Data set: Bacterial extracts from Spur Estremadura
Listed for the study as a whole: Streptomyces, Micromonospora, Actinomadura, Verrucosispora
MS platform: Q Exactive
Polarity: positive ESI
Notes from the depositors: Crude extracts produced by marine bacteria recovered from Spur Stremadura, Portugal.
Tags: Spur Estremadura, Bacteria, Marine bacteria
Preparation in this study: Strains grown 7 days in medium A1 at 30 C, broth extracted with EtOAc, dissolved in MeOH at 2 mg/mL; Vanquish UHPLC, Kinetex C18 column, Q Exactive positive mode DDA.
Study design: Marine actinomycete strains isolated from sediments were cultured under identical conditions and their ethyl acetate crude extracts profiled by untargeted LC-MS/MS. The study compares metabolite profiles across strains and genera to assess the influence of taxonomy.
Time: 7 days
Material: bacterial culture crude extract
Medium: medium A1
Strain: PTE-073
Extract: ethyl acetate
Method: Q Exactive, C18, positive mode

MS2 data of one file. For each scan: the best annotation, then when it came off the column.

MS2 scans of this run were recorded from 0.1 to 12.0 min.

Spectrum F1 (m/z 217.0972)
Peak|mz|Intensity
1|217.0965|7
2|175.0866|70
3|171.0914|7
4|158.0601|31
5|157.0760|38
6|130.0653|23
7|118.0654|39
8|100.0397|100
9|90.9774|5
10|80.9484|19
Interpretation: Ion formula C12H13N2O2+; adduct and structure open. tR 3.8 min.
Annotated peaks: 217.0965 precursor | 175.0866 C10H11N2O+ (C2H2O lost) | 171.0914 C11H11N2+ (CH2O2 lost) | 158.0601 C10H8NO+ (C2H5NO lost) | 157.0760 C10H9N2+ (C2H4O2 lost) | 130.0653 C9H8N+ (C3H5NO2 lost) | 118.0654 C8H8N+ (C4H5NO2 lost) | 100.0397 C4H6NO2+ (C8H7N lost)

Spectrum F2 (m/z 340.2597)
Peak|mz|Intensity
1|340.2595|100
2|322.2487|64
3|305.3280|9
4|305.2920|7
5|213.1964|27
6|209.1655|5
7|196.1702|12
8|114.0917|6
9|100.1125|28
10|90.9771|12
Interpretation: Ion C18H34N3O3+, likely [M+H]+ of C18H33N3O3; structure open. Likely class: Lactams. tR 3.4 min.
Annotated peaks: 340.2595 precursor | 322.2487 C18H32N3O2+ (H2O lost) | 213.1964 C12H25N2O+ (C6H9NO2 lost) | 209.1655 C12H21N2O+ (C6H13NO2 lost) | 196.1702 C12H22NO+ (C6H12N2O2 lost) | 114.0917 C6H12NO+ | 100.1125 C6H14N+
Possible structures for C18H33N3O3 [M+H]+ (probability): 18% O=C1CCCCCNC(=O)CCCCC(=O)NCCCCCCN1 (in silico) | 16% O=C1CCCCCNC(=O)CCCCCNC(=O)CCCCCN1 | 66% something else

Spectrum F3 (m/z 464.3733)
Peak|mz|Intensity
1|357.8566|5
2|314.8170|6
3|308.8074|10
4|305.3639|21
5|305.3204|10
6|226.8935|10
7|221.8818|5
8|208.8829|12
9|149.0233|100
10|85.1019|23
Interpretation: Ion formula C28H50NO4+; adduct and structure open. Likely class: Benzene and substituted derivatives. tR 0.3 min.
Annotated peaks: 305.3204 C22H41+ (C6H9NO4 lost) | 149.0233 C8H5O3+ | 85.1019 C6H13+
Possible structures for C28H46O4 [M+NH4]+ (probability): 13% Didecyl phthalate, CCCCCCCCCCOC(=O)c1ccccc1C(=O)OCCCCCCCCCC | 4% 2-(15-methyl-6-propylhexadecan-7-yl)oxycarbonylbenzoic acid, CCCCCC(CCC)C(CCCCCCCC(C)C)OC(=O)c1ccccc1C(=O)O | 4% 2-(6-propylheptadecan-7-yloxycarbonyl)benzoic acid, CCCCCCCCCCC(OC(=O)c1ccccc1C(=O)O)C(CCC)CCCCC | 79% something else

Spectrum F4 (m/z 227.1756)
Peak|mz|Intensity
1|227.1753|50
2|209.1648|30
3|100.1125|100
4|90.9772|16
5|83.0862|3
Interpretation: Ion formula C12H23N2O2+; adduct and structure open. tR 2.6 min.
Annotated peaks: 227.1753 precursor | 209.1648 C12H21N2O+ (H2O lost) | 100.1125 C6H14N+ (C6H9NO2 lost)

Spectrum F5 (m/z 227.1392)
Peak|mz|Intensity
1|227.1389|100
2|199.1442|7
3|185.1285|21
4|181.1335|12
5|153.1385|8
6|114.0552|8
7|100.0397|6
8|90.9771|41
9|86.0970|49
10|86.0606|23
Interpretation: Ion C11H19N2O3+, likely [M+H]+ of C11H18N2O3; structure open. Likely class: Carboxylic acids and derivatives. tR 2.8 min.
Annotated peaks: 227.1389 precursor | 199.1442 C10H19N2O2+ (CO lost) | 185.1285 C9H17N2O2+ (C2H2O lost) | 181.1335 C10H17N2O+ (CH2O2 lost) | 153.1385 C9H17N2+ (C2H2O3 lost) | 114.0552 C5H8NO2+ (C6H11NO lost) | 100.0397 C4H6NO2+ (C7H13NO lost) | 86.0970 C5H12N+ (C6H7NO3 lost) | 86.0606 C4H8NO+ (C7H11NO2 lost)
Possible structures for C11H18N2O3 [M+H]+ (probability): 9% cyclo(L-Leu-L-4-Hyp), CC(C)CC1NC(=O)C2CC(O)CN2C1=O | 8% CCC(C)C1NC(=O)C2CC(O)CN2C1=O | 7% CC(C)CC1NC(=O)C2C(O)CCN2C1=O | 3% CC(C)CC1N=C(O)C2CCC(O)N2C1=O | 73% something else
